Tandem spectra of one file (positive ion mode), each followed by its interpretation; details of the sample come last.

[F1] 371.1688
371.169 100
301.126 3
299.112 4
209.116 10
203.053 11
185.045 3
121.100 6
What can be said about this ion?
Ion C16H28NaO8+, likely [M+Na]+ of C16H28O8; structure open. RT = 150 s.
Annotated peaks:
371.169: precursor
301.126: C12H22NaO7+ (loss of C4H6O)
299.112: C12H20NaO7+ (loss of C4H8O)
209.116: C10H18NaO3+ (loss of C6H10O5)
203.053: C6H12NaO6+ (loss of C10H16O2)
185.045: C8H9O5+ (loss of C8H19NaO3)

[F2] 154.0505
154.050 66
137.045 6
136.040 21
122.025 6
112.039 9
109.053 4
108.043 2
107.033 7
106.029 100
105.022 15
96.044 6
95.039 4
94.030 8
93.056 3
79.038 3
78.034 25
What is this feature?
Ion C7H8NO3+, likely [M+H]+ of C7H7NO3; structure open. RT = 36 s.
Annotated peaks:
154.050: precursor
136.040: C7H6NO2+ (loss of H2O)
122.025: C6H4NO2+ (loss of CH4O)
112.039: C5H6NO2+ (loss of C2H2O)
106.029: C6H4NO+ (loss of CH4O2)
96.044: C5H6NO+ (loss of C2H2O2)
78.034: C5H4N+ (loss of C2H4O3)

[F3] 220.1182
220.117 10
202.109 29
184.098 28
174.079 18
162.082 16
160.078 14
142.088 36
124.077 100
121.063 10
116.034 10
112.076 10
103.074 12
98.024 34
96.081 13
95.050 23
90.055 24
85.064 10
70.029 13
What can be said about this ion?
pantothenic acid, CC(C)(CO)C(O)C(=O)NCCC(=O)O; C9H17NO5, [M+H]+. No standard was run. RT = 38 s.
Annotated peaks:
220.117: precursor
202.109: C9H16NO4+ (loss of H2O)
184.098: C9H14NO3+ (loss of 2 H2O)
142.088: C7H12NO2+ (loss of C2H6O3)
124.077: C7H10NO+ (loss of C2H8O4)
112.076: C6H10NO+ (loss of C3H8O4)
98.024: C4H4NO2+ (loss of C5H14O3)
96.081: C6H10N+ (loss of C3H8O5)
95.050: C6H7O+ (loss of C3H11NO4)
90.055: C3H8NO2+ (loss of C6H10O3)
70.029: C3H4NO+ (loss of C6H14O4)
Candidates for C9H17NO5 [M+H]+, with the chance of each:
pantothenic acid, CC(C)(CO)C(O)C(=O)NCCC(=O)O (0.92)
none of these (0.08)

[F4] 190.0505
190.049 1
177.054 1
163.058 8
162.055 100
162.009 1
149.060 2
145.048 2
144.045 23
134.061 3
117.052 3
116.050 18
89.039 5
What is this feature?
Level 2: Kynurenic acid | C10H7NO3 | [M+H]+ | c12ccccc1[nH]c(C(=O)O)cc2=O Alternative with the same formula: 1-oxo-1,2-dihydroisoquinoline-3-carboxylic acid (O=C(O)c1cc2ccccc2c(=O)[nH]1). RT = 78 s.
Annotated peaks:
190.049: precursor
162.055: C9H8NO2+ (loss of CO)
144.045: C9H6NO+ (loss of CH2O2)
134.061: C8H8NO+ (loss of C2O2)
116.050: C8H6N+ (loss of C2H2O3)
89.039: C7H5+ (loss of C3H3NO3)

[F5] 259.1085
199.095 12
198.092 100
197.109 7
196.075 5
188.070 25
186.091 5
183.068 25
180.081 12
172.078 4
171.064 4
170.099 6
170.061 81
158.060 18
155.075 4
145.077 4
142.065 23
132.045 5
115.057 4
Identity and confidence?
Ion C14H15N2O3+, likely [M+H]+ of C14H14N2O3; structure open. RT = 112 s.
Annotated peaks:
198.092: C13H12NO+ (loss of CH3NO2)
197.109: C13H13N2+ (loss of CH2O3)
183.068: C12H9NO+•
180.081: C13H10N+ (loss of CH5NO3)
170.061: C11H8NO+ (loss of C3H7NO2)
158.060: C10H8NO+ (loss of C4H7NO2)
142.065: C10H8N+ (loss of C4H7NO3)
132.045: C8H6NO+ (loss of C6H9NO2)

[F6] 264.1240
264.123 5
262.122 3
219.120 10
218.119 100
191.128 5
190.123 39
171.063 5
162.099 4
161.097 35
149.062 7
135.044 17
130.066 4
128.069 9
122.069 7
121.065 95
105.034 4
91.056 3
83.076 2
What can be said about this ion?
Ion C14H18NO4+, likely [M+H]+ of C14H17NO4; structure open. RT = 117 s.
Annotated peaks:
264.123: precursor
218.119: C13H16NO2+ (loss of CH2O2)
190.123: C12H16NO+ (loss of C2H2O3)
161.097: C11H13O+ (loss of C3H5NO3)
135.044: C8H7O2+ (loss of C6H11NO2)
121.065: C8H9O+ (loss of C6H9NO3)
Candidates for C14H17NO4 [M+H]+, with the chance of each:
COc1ccc(C(=O)CN2CCCC2C(=O)O)cc1 (in silico) (0.14)
COc1cccc(C(=O)CN2CCCC2C(=O)O)c1 (in silico) (0.04)
none of these (0.82)

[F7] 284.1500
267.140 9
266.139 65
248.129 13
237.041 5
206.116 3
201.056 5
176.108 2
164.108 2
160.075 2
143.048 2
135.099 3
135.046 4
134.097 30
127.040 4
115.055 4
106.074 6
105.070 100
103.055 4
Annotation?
Ion C14H22NO5+, likely [M+H]+ of C14H21NO5; structure open. RT = 46 s.
Annotated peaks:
266.139: C14H20NO4+ (loss of H2O)
248.129: C14H18NO3+ (loss of 2 H2O)
134.097: C9H12N+ (loss of C5H10O5)
115.055: C9H7+ (loss of C5H15NO5)
105.070: C8H9+ (loss of C6H13NO5)
103.055: C8H7+ (loss of C6H15NO5)
Candidates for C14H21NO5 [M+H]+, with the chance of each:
3,4,5,6-tetrahydroxy-2-(2-phenylethylamino)hexanal, O=CC(NCCc1ccccc1)C(O)C(O)C(O)CO (0.14)
OCC1OC(O)(CNCCc2ccccc2)C(O)C1O (in silico) (0.05)
OC1COC(O)(CNCCc2ccccc2)C(O)C1O (in silico) (0.05)
OCC1(O)OC(CNCCc2ccccc2)C(O)C1O (0.03)
none of these (0.73)

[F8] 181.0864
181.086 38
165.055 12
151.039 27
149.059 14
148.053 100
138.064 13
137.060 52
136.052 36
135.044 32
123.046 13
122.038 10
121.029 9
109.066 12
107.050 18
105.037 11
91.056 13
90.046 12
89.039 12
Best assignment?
Composition C10H13O3+; not identified further. RT = 72 s.
Annotated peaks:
181.086: precursor
165.055: C9H9O3+ (loss of CH4)
151.039: C8H7O3+ (loss of C2H6)
148.053: C9H8O2+•
137.060: C8H9O2+ (loss of C2H4O)
136.052: C8H8O2+•
135.044: C8H7O2+ (loss of C2H6O)
121.029: C7H5O2+ (loss of C3H8O)
109.066: C7H9O+ (loss of C3H4O2)
107.050: C7H7O+ (loss of C3H6O2)
90.046: C7H6+•
89.039: C7H5+ (loss of C3H8O3)
Candidates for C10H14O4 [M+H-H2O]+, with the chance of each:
3,4,5-Trimethoxybenzyl alcohol, COc1cc(CO)cc(OC)c1OC (0.16)
none of these (0.84)

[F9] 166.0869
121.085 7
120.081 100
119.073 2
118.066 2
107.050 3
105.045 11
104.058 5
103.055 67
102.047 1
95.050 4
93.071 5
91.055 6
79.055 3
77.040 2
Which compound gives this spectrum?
Level 2: Phenylalanine | C9H11NO2 | [M+H]+ | NC(Cc1ccccc1)C(=O)O. RT = 32 s.
Annotated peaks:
120.081: C8H10N+ phenylalanine immonium
118.066: C8H8N+ (loss of CH4O2)
103.055: C8H7+ (loss of CH5NO2)
95.050: C6H7O+ (loss of C3H5NO)
93.071: C7H9+ from *Cc1ccccc1
91.055: C7H7+ benzyl/tropylium
79.055: C6H7+ from *c1ccccc1

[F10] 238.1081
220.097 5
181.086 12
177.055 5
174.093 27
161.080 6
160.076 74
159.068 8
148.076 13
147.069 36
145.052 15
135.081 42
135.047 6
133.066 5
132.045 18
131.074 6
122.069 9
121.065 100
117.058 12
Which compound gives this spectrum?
Ion C12H16NO4+, likely [M+H]+ of C12H15NO4; structure open. RT = 67 s.
Annotated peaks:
220.097: C12H14NO3+ (loss of H2O)
177.055: C10H9O3+ (loss of C2H7NO)
174.093: C11H12NO+ (loss of CH2O2 + H2O)
160.076: C10H10NO+ (loss of C2H6O3)
148.076: C9H10NO+ (loss of C3H6O3)
147.069: C9H9NO+•
145.052: C9H7NO+•
135.081: C9H11O+ (loss of C3H5NO3)
133.066: C9H9O+ (loss of C3H7NO3)
132.045: C8H6NO+ (loss of C4H10O3)
121.065: C8H9O+ (loss of C4H7NO3)
117.058: C8H7N+•

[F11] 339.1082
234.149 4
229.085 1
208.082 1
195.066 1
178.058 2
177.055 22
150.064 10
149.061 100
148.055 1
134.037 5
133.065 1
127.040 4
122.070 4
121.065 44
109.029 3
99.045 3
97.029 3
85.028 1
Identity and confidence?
Composition C16H19O8+; not identified further. RT = 48 s.
Annotated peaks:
177.055: C10H9O3+ (loss of C6H10O5)
149.061: C9H9O2+ (loss of C7H10O6)
121.065: C8H9O+

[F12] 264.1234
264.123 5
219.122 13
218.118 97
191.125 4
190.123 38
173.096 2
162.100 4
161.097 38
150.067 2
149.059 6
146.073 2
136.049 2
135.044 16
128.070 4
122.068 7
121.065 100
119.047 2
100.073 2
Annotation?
Ion C14H18NO4+, likely [M+H]+ of C14H17NO4; structure open. Likely class: Organooxygen compounds. RT = 119 s.
Annotated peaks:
264.123: precursor
218.118: C13H16NO2+ (loss of CH2O2)
190.123: C12H16NO+ (loss of C2H2O3)
161.097: C11H13O+ (loss of C3H5NO3)
135.044: C8H7O2+ (loss of C6H11NO2)
121.065: C8H9O+ (loss of C6H9NO3)
Candidates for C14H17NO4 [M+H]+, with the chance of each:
COc1ccc(C(=O)CN2CCCC2C(=O)O)cc1 (in silico) (0.14)
COc1cccc(C(=O)CN2CCCC2C(=O)O)c1 (in silico) (0.04)
none of these (0.82)

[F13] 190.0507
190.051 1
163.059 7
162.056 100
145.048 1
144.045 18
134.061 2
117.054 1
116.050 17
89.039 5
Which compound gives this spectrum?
C10H7NO3, seen as [M+H]+. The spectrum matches Kynurenic acid, O=C(O)c1cc(=O)c2ccccc2[nH]1 (MSI level 2). The spectrum does not separate it from 1-oxo-1,2-dihydroisoquinoline-3-carboxylic acid (O=C(O)c1cc2ccccc2c(=O)[nH]1). RT = 80 s.
Annotated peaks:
190.051: precursor
162.056: C9H8NO2+ (loss of CO)
144.045: C9H6NO+ (loss of CH2O2)
134.061: C8H8NO+ (loss of C2O2)
116.050: C8H6N+ (loss of C2H2O3)
89.039: C7H5+ (loss of C3H3NO3)

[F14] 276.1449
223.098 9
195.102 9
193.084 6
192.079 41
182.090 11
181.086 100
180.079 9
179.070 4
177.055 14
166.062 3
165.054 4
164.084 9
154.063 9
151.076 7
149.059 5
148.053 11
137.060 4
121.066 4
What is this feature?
Ion C12H22NO6+, likely [M+NH4]+ of C12H18O6; structure open. RT = 72 s.
Annotated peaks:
223.098: C12H15O4+ (loss of 2 H2O + NH3)
195.102: C11H15O3+ (loss of CH7NO3)
192.079: C11H12O3+•
181.086: C10H13O3+ (loss of C2H9NO3)
177.055: C10H9O3+ (loss of C2H13NO3)
151.076: C9H11O2+ (loss of C3H11NO4)
148.053: C9H8O2+•
137.060: C8H9O2+ (loss of C4H13NO4)
Candidates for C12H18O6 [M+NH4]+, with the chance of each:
1-(3,4,5-trimethoxyphenyl)propane-1,2,3-triol, COc1cc(C(O)C(O)CO)cc(OC)c1OC (0.35)
none of these (0.65)

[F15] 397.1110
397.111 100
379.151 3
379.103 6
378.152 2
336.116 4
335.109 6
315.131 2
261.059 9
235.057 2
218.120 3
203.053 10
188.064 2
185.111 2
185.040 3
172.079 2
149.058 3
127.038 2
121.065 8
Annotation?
Composition C16H22NaO10+; not identified further. RT = 51 s.
Annotated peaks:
397.111: precursor
379.103: C16H20NaO9+ (loss of H2O)
261.059: C8H14NaO8+ (loss of C8H8O2)
203.053: C6H12NaO6+ (loss of C10H10O4)
149.058: C7H10NaO2+
127.038: C4H8NaO3+
121.065: C8H9O+

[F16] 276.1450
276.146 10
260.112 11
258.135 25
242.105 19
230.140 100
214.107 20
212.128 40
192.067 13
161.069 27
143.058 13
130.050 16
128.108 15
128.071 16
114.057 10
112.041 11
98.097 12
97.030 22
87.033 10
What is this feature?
Composition C12H22NO6+; not identified further. RT = 23 s.
Annotated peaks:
276.146: precursor
258.135: C12H20NO5+ (loss of H2O)
230.140: C11H20NO4+ (loss of CH2O2)
214.107: C10H16NO4+ (loss of C2H6O2)
130.050: C5H8NO3+ (loss of C7H14O3)
128.108: C7H14NO+ (loss of C5H8O5)
128.071: C6H10NO2+ (loss of C6H12O4)
112.041: C5H6NO2+ (loss of C7H16O4)
98.097: C6H12N+ (loss of C6H10O6)
Candidates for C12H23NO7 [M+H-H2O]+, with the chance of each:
CC(C)CC(NCC(=O)C(O)C(O)C(O)CO)C(=O)O (0.17)
CC(C)CC(NC(C=O)C(O)C(O)C(O)CO)C(=O)O (0.16)
none of these (0.67)

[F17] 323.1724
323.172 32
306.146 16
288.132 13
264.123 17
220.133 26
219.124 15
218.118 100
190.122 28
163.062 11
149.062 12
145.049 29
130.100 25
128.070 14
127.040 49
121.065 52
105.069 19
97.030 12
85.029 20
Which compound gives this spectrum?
Ion C15H23N4O4+; neutral C15H22N4O4, RDBE 7; structure open. RT = 44 s.
Annotated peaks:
323.172: precursor
306.146: C15H20N3O4+ (loss of NH3)
264.123: C12H16N4O3+•
220.133: C13H18NO2+ (loss of C2H5N3O2)
218.118: C13H16NO2+ (loss of C2H7N3O2)
163.062: C7H7N4O+ (loss of C8H16O3)
145.049: C6H9O4+ (loss of C9H14N4)
128.070: C6H10NO2+ (loss of C9H13N3O2)
127.040: C6H7O3+ (loss of C9H16N4O)
121.065: C8H9O+
97.030: C5H5O2+
85.029: C4H5O2+

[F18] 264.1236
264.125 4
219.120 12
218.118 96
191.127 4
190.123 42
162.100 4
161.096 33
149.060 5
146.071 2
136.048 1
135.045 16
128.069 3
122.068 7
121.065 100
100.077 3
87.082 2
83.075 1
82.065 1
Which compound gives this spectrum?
Ion C14H18NO4+, likely [M+H]+ of C14H17NO4; structure open. RT = 122 s.
Annotated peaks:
264.125: precursor
218.118: C13H16NO2+ (loss of CH2O2)
190.123: C12H16NO+ (loss of C2H2O3)
161.096: C11H13O+ (loss of C3H5NO3)
149.060: C9H9O2+ (loss of C5H9NO2)
135.045: C8H7O2+ (loss of C6H11NO2)
121.065: C8H9O+ (loss of C6H9NO3)
Candidates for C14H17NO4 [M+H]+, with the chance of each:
COc1ccc(C(=O)CN2CCCC2C(=O)O)cc1 (in silico) (0.14)
COc1cccc(C(=O)CN2CCCC2C(=O)O)c1 (in silico) (0.04)
none of these (0.82)

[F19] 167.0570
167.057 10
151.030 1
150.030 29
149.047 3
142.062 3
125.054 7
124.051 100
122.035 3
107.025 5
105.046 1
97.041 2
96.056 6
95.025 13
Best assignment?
Composition C6H7N4O2+; not identified further. RT = 26 s.
Annotated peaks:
167.057: precursor
150.030: C6H4N3O2+ (loss of NH3)
124.051: C5H6N3O+ (loss of HNCO)
107.025: C5H3N2O+ (loss of CH4N2O)
96.056: C4H6N3+ (loss of C2HNO2)
95.025: C4H3N2O+ (loss of C2H4N2O)

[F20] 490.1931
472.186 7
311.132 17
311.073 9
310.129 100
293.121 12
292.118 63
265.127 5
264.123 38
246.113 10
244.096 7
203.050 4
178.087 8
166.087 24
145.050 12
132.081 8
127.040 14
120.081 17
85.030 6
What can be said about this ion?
Ion C21H32NO12+, likely [M+H]+ of C21H31NO12; structure open. RT = 34 s.
Annotated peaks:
310.129: C15H20NO6+ (loss of C6H12O6)
264.123: C14H18NO4+
246.113: C14H16NO3+
178.087: C10H12NO2+
166.087: C9H12NO2+
145.050: C6H9O4+
132.081: C9H10N+
127.040: C6H7O3+
120.081: C8H10N+
85.030: C4H5O2+
Candidates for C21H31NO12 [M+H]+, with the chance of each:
O=C(O)C(Cc1ccccc1)NCC1(O)OCC(O)C(OC2OC(CO)C(O)C(O)C2O)C1O (0.24)
O=C(O)C(Cc1ccccc1)NCC1(O)OC(CO)C(OC2OC(CO)C(O)C(O)C2O)C1O (in silico) (0.06)
none of these (0.70)

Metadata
Source given for the study: food metagenome
MS platform: maXis
Preparation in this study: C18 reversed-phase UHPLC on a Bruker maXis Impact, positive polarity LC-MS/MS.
Method: maXis Impact C18 RP-UHPLC positive mode
Material: corsican honey
Setting: food
Title: GFOP CMI workshop test data
